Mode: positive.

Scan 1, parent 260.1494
109.101 999 C8H13+
207.102 917 C12H15O3+ loss of 2 H2O + NH3
227.164 753
127.112 729 C8H15O+
209.154 629
179.107 555 C11H15O2+ loss of CH7NO3
183.102 456 C10H15O3+ loss of C2H7NO2
151.112 453 C10H15O+
225.112 404 C12H17O4+ loss of H2O + NH3
243.123 384 C12H19O5+ loss of NH3
-> Ion C12H22NO5+, likely [M+NH4]+ of C12H18O5; structure open. Retention 2.8 min.

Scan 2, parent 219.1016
219.102 999 precursor
189.091 941 C12H13O2+ loss of CH2O
174.068 346 C11H10O2+•
201.091 340 C13H13O2+ loss of H2O
159.081 252 C11H11O+ loss of C2H4O2
131.086 220 C10H11+ loss of C3H4O3
185.118 171
157.065 141 C11H9O+ loss of C2H6O2
141.070 131 C11H9+ loss of C2H6O3
129.070 128 C10H9+ loss of C3H6O3
-> Composition C13H15O3+; not identified further. Retention 2.9 min.

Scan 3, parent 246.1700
211.133 999 C12H19O3+ loss of H2O + NH3
193.123 459 C12H17O2+ loss of 2 H2O + NH3
229.126 350
231.123 245
95.086 244 C7H11+
125.060 219 C7H9O2+
172.133 195 C9H18NO2+ loss of C3H6O2
154.123 167 C9H16NO+ loss of C3H8O3
124.087 150
212.137 150
-> Ion C12H24NO4+, likely [M+NH4]+ of C12H20O4; structure open. Retention 2.7 min.

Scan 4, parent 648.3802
89.060 999 C4H9O2+
133.086 559 C6H13O3+
87.044 359 C4H7O2+
99.044 320 C5H7O2+
111.044 157 C6H7O2+
155.070 147 C8H11O3+
69.034 138 C4H5O+
177.112 82 C8H17O4+
125.060 82 C7H9O2+
83.049 82 C5H7O+
-> Ion C28H58NO15+, likely [M+NH4]+ of C28H54O15; structure open. Retention 2.8 min.
Chance of each structure for C28H54O15 [M+NH4]+: OCCOCCOCCOCCOCCOCCOC1COC2C(OCCOCCOCCOCCOCCO)COC12 (in silico) 14% | something else 86%

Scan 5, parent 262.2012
227.164 999 C13H23O3+ loss of H2O + NH3
109.101 808 C8H13+
127.112 773 C8H15O+
209.154 640 C13H21O2+ loss of 2 H2O + NH3
151.112 270 C10H15O+
191.143 187 C13H19O+ loss of H9NO3
123.081 170 C8H11O+
228.167 149
169.122 99 C10H17O2+ loss of C3H11NO2
210.157 93
-> Ion C13H28NO4+, likely [M+NH4]+ of C13H24O4; structure open. Retention 2.8 min.
Chance of each structure for C13H24O4 [M+NH4]+: CC(=O)CCC(O)C1(C)CCC(C(C)(C)O)O1 11% | something else 89%

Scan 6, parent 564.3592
89.060 999 C4H9O2+
133.086 534 C6H13O3+
177.112 125 C8H17O4+
87.044 117 C4H7O2+
90.063 40
134.090 34
-> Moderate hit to dodecaethylene glycol, OCCOCCOCCOCCOCCOCCOCCOCCOCCOCCOCCOCCO; C24H50O13 as [M+NH4]+. The formula is firmer than the structure. Class: Organooxygen compounds. Retention 2.7 min.

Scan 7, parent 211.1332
99.044 999 C5H7O2+
193.123 857 C12H17O2+ loss of H2O
125.060 857 C7H9O2+ loss of C5H10O
85.065 839 C5H9O+
95.086 827 C7H11+
133.101 788 C10H13+ loss of C2H6O3
175.112 647 C12H15O+ loss of 2 H2O
113.060 510 C6H9O2+ loss of C6H10O
153.091 479 C9H13O2+ loss of C3H6O
147.117 438 C11H15+ loss of CH2O2 + H2O
-> Composition C12H19O3+; not identified further. Retention 2.7 min.

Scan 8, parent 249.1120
249.112 999 precursor
159.080 210 C11H11O+ loss of C3H6O3
187.076 168 C12H11O2+ loss of C2H6O2
131.086 113 C10H11+
204.078 91 C12H12O3+•
189.091 90 C12H13O2+ loss of C2H4O2
129.070 68 C10H9+
231.102 67 C14H15O3+ loss of H2O
161.096 62 C11H13O+ loss of C3H4O3
157.065 50 C11H9O+ loss of C3H8O3
-> Composition C14H17O4+; not identified further. Retention 2.8 min.

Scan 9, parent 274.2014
274.201 999 precursor
59.050 795 C3H7O+
99.044 636 C5H7O2+
256.191 618 C14H26NO3+ loss of H2O
181.086 427
153.091 381
215.071 377
109.101 364 C8H13+
71.049 359 C4H7O+
199.097 357
-> Ion formula probably C14H28NO4+. Retention 2.8 min.

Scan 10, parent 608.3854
89.060 999 C4H9O2+
133.086 582 C6H13O3+
87.044 141 C4H7O2+
177.112 117 C8H17O4+
90.063 44
131.071 39
134.090 36
-> Level 3: C26H54O14 | [M+NH4]+ | HO-PEG13-OH or isomer | C(COCCOCCOCCOCCOCCOCCOCCOCCOCCOCCOCCO)OCCO. Retention 2.8 min.

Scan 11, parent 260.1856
143.107 999 C8H15O2+
207.102 523
125.096 343 C8H13O+
243.123 298
179.107 189 C11H15O2+ loss of C2H11NO2
225.112 168
183.102 155 C10H15O3+ loss of C3H11NO
207.138 151 C13H19O2+ loss of 2 H2O + NH3
107.086 104 C8H11+
161.096 90 C11H13O+ loss of C2H13NO3
-> Ion C13H26NO4+, likely [M+NH4]+ of C13H22O4; structure open. Retention 2.8 min.

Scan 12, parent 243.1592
59.050 999 C3H7O+
167.107 150 C10H15O2+ loss of C3H8O2
149.096 127 C10H13O+ loss of C3H10O3
125.096 119 C8H13O+
95.049 114 C6H7O+
107.086 112 C8H11+
121.101 105 C9H13+
183.102 104 C10H15O3+ loss of C3H8O
227.128 94 C12H19O4+ loss of CH4
81.070 88 C6H9+
-> Composition C13H23O4+; not identified further. Retention 2.7 min.

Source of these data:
Sample origin: Homo sapiens
Instrument: Q Exactive
Study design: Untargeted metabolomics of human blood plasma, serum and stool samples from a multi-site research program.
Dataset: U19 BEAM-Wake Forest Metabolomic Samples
